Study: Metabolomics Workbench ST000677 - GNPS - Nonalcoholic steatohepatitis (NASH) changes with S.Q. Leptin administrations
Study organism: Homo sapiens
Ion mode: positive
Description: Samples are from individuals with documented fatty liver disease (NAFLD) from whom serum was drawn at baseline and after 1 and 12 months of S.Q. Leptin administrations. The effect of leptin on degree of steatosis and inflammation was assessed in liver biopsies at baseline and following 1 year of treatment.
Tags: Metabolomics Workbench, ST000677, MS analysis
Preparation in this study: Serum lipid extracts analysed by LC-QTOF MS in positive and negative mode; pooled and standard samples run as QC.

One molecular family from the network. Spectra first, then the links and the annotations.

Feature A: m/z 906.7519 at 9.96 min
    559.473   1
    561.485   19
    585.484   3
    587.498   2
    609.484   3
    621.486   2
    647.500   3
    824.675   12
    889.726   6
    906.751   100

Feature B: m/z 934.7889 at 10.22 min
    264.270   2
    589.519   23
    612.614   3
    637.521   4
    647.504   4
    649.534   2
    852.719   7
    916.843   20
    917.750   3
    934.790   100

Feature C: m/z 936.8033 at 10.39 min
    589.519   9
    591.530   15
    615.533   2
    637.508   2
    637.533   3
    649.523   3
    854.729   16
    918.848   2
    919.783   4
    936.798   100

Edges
C vs A: delta m/z 30.051, +C2H6
B vs A: delta m/z 28.037, +C2H4

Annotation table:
C: Likely formula C60H102O6 ([M+NH4]+, ion C60H106NO6+). Likely class: Glycerolipids.
A: The ion is C58H100NO6+. Likely class: Glycerolipids.
B: The ion is C60H104NO6+. Likely class: Glycerolipids.
